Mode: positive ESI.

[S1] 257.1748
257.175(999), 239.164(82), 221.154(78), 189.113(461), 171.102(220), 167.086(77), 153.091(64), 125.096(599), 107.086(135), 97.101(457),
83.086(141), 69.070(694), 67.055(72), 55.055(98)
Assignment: Level 3: related to the [M+H]+ ion of Azelaic acid, O=C(O)CCCCCCCC(=O)O, with +C5H8 (+68.0626 Da). Ion C14H25O4+, neutral C14H24O4. The scaffold is a hypothesis. Elutes at 4.9 min.

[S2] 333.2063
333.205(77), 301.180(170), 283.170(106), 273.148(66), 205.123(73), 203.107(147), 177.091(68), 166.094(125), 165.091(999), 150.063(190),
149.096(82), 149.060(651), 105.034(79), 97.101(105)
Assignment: C20H29O4+; most likely C20H28O4 as [M+H]+. No structure assigned. Estimated probability 0.95. Elutes at 5.0 min.

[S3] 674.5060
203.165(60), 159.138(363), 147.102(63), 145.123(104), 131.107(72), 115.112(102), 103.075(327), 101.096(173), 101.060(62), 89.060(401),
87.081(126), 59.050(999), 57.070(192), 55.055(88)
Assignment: Fragment formulas: 89.060 C4H9O2+, 59.050 C3H7O+. C33H72NO12+; most likely C33H68O12 as [M+NH4]+. No structure assigned. Class: Organooxygen compounds. Estimated probability 0.92. Elutes at 5.0 min.

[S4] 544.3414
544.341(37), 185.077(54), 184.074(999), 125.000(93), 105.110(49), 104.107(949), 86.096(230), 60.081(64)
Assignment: Level 3: LPC 20:4 | C28H50NO7P | [M+H]+. Elutes at 5.1 min.

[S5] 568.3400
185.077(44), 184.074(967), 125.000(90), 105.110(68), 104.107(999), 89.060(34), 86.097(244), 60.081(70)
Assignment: Level 3: LPC 22:6 | C30H50NO7P | [M+H]+. Elutes at 5.1 min.

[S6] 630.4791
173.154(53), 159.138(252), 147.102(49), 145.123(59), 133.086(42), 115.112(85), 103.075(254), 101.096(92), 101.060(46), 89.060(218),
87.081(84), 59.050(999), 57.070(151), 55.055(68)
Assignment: C31H68NO11+; most likely C31H64O11 as [M+NH4]+. No structure assigned. Class: Organooxygen compounds. Estimated probability 0.96. Elutes at 5.1 min.

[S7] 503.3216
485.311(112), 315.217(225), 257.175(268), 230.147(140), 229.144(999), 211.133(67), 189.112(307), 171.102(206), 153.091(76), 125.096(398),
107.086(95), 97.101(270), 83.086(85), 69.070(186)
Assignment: C26H47O9+; most likely C26H46O9 as [M+H]+. No structure assigned. Estimated probability 0.79. Elutes at 5.1 min.

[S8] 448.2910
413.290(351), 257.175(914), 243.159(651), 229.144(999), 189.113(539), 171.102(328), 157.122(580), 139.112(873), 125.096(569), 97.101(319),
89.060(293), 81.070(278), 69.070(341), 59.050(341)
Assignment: C22H42NO8+; most likely C22H38O8 as [M+NH4]+. No structure assigned. Estimated probability 0.97. Elutes at 5.2 min.

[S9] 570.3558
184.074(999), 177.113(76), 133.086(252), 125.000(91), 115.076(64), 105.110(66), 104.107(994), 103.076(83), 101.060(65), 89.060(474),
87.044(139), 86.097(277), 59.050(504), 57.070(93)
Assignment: Main product ions: 184.074 C5H15NO4P+, 104.107 C5H14NO+, 86.097 C5H12N+, 59.050 C3H7O+. Fragments are those of a lysophosphatidylcholine. Mass fits LPC 22:5, C30H52NO7P, as [M+H]+. Double-bond position and branching are not determined. Elutes at 5.2 min.

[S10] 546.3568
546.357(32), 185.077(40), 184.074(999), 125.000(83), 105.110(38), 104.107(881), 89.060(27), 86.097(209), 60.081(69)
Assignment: Fragments are those of a lysophosphatidylcholine. Mass fits LPC 20:3, C28H52NO7P, as [M+H]+. Elutes at 5.2 min.

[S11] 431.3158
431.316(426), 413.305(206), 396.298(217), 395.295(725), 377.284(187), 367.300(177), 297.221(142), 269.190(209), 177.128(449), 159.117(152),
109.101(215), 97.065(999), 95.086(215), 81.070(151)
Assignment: The precursor loses H4O2 (two waters) to 395.295. Level 3: C27H42O4 | [M+H]+ | CC(CCCC(C)C1CCC2C3C(O)CC4=CC(=O)CCC4(C)C3CCC12C)C(=O)O or isomer Could also be CC(CCCC(C)C1CCC2C3C(O)C=C4CC(=O)CCC4(C)C3CCC12C)C(=O)O. Class: Lipids and lipid-like molecules / Steroids and steroid derivatives. Elutes at 5.3 min.

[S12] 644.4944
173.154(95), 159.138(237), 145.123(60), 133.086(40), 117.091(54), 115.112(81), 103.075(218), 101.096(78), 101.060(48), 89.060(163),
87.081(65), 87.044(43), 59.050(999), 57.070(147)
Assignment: Peaks explained: 159.138 C9H19O2+, 103.075 C5H11O2+, 89.060 C4H9O2+, 59.050 C3H7O+. C32H70NO11+; most likely C32H66O11 as [M+NH4]+. No structure assigned. Class: Organooxygen compounds. Estimated probability 0.92. Elutes at 5.4 min.

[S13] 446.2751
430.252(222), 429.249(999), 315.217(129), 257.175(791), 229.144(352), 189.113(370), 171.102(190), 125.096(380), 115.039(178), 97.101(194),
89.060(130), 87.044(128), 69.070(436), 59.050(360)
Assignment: C22H40NO8+; most likely C22H36O8 as [M+NH4]+. No structure assigned. Estimated probability 0.97. Elutes at 5.5 min.

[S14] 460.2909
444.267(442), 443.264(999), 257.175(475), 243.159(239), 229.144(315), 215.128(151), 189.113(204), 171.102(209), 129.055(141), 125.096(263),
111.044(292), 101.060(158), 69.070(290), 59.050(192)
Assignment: Assigned ions: 443.264 C23H39O8+, 257.175 C14H25O4+, 229.144 C12H21O4+, 111.044 C6H7O2+. C23H42NO8+; most likely C23H38O8 as [M+NH4]+. No structure assigned. Estimated probability 0.93. Elutes at 5.6 min.

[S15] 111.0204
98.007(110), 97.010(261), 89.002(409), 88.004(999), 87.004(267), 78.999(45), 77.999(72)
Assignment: No confident match or formula. Elutes at 5.8 min.

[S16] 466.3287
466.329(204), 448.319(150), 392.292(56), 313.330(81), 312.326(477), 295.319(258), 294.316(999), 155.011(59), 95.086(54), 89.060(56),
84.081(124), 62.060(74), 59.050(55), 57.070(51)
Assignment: C23H49NO6P+; most likely C23H48NO6P as [M+H]+. No structure assigned. Class: Glycerophospholipids. Estimated probability 0.96. Elutes at 5.8 min.

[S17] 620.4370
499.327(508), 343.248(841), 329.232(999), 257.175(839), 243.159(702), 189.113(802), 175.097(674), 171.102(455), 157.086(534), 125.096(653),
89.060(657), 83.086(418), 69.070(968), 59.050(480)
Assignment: C32H62NO10+; most likely C32H58O10 as [M+NH4]+. No structure assigned. Estimated probability 0.92. Elutes at 5.8 min.

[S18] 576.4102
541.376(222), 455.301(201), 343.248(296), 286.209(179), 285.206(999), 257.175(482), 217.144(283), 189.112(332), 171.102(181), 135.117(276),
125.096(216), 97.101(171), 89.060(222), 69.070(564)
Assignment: C30H58NO9+; most likely C30H54O9 as [M+NH4]+. No structure assigned. Estimated probability 0.92. Elutes at 5.9 min.

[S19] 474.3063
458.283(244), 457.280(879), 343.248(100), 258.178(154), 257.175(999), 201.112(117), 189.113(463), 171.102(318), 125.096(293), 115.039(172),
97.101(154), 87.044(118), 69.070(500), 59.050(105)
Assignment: Assigned ions: 457.280 C24H41O8+, 257.175 C14H25O4+, 189.113 C9H17O4+, 171.102 C9H15O3+, 125.096 C8H13O+, 69.070 C5H9+. C24H44NO8+; most likely C24H40O8 as [M+NH4]+. No structure assigned. Estimated probability 0.98. Elutes at 5.9 min.

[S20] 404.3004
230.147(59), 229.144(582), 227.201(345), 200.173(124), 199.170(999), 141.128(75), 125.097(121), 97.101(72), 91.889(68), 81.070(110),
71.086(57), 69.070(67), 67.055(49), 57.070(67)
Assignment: C21H42NO6+; most likely C21H38O6 as [M+NH4]+. No structure assigned. Class: Fatty Acyls. Estimated probability 0.99. Elutes at 6.0 min.
Candidates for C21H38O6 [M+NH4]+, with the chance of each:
CCCCCCCCC(=O)OCC(C)OC(=O)CCCCCCCC(=O)O (in silico), p=0.07
CCCCCCCCC(=O)OCCCOC(=O)CCCCCCCC(=O)O (in silico), p=0.05
CCCCCCCCC(=O)OC(C)COC(=O)CCCCCCCC(=O)O (in silico), p=0.03
other, p=0.85

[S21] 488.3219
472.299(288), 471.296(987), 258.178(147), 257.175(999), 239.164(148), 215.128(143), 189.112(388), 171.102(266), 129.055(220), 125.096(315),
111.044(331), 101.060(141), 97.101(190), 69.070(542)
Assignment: C25H46NO8+; most likely C25H42O8 as [M+NH4]+. No structure assigned. Estimated probability 0.94. Elutes at 6.0 min.
Candidates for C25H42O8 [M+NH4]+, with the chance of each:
CC1(C)COC(=O)CCCCCCCC(=O)OCC(C)(C)COC(=O)CCCCC(=O)OC1 (in silico), p=0.10
other, p=0.90

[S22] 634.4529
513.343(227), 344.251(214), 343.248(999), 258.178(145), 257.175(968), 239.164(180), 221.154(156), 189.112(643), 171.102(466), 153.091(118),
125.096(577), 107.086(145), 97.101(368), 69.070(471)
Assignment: C33H64NO10+; most likely C33H60O10 as [M+NH4]+. No structure assigned. Estimated probability 0.94. Elutes at 6.1 min.

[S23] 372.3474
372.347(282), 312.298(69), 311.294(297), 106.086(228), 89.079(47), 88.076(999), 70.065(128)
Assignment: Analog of Lauryl diethanolamide (CCCCCCCCCCCC(=O)N(CCO)CCO); mass difference +84.0939, +C6H12. Formula C22H45NO3, [M+H]+. Likely change: C6H12 more (longer chain). Treat the relationship as a lead only. Elutes at 6.1 min.

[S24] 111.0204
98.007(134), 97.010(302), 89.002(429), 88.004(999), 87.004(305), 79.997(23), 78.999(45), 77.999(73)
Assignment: No confident match or formula. Elutes at 6.1 min.

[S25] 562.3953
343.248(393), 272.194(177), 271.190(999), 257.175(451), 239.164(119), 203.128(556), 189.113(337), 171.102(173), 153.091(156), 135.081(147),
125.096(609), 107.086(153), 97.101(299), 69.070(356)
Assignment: C29H56NO9+; most likely C29H52O9 as [M+NH4]+. No structure assigned. Class: Fatty Acyls. Estimated probability 0.99. Elutes at 6.1 min.

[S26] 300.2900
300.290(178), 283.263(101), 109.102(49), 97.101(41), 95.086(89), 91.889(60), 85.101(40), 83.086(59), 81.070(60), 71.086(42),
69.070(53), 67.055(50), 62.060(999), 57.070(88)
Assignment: [M+H]+, C18H37NO2, CCCCCCCCCCCCCCCC(=O)NCCO, Palmitoylethanolamide [level 2] The spectrum does not place double bonds or branches. Compound class: Carboximidic acids and derivatives. Elutes at 6.1 min.

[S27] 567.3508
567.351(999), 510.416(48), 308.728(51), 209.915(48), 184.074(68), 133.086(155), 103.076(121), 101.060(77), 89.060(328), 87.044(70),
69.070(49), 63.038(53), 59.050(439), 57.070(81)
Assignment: C29H52NaO9+; most likely C29H52O9 as [M+Na]+. No structure assigned. Class: Fatty Acyls. This ion alone may not settle the call. Estimated probability 0.92. Elutes at 6.1 min.

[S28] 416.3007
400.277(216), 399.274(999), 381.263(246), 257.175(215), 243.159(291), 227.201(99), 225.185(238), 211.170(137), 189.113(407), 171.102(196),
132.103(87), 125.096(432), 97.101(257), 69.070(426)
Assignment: Assigned ions: 399.274 C22H39O6+, 189.113 C9H17O4+, 125.096 C8H13O+, 69.070 C5H9+. Ion formula C22H42NO6+; adduct and structure open. Estimated probability 0.94. Elutes at 6.2 min.

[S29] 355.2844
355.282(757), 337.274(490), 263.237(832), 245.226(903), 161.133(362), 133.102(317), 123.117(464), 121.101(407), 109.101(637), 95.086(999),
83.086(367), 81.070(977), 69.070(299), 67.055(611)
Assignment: [M+H]+ of C21H38O4. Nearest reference: MG 18:2; the fit is partial. Class: monoacylglycerol. Elutes at 6.2 min.

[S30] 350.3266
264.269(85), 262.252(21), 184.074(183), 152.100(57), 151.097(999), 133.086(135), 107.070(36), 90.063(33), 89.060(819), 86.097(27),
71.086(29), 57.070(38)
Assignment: Fragments: 264.269 C18H34N+, 151.097 C6H15O4+. C19H44NO4+; most likely C19H40O4 as [M+NH4]+. No structure assigned. Class: Organooxygen compounds. Estimated probability 0.94. Elutes at 6.3 min.
Candidates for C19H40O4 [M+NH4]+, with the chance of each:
2-[2-(2-tridecoxyethoxy)ethoxy]ethanol, CCCCCCCCCCCCCOCCOCCOCCO, p=0.50
2-[2-(2-tridecan-2-yloxyethoxy)ethoxy]ethanol, CCCCCCCCCCCC(C)OCCOCCOCCO, p=0.09
other, p=0.41

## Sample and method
Sample origin: Homo sapiens
Acquired on: Q Exactive
Study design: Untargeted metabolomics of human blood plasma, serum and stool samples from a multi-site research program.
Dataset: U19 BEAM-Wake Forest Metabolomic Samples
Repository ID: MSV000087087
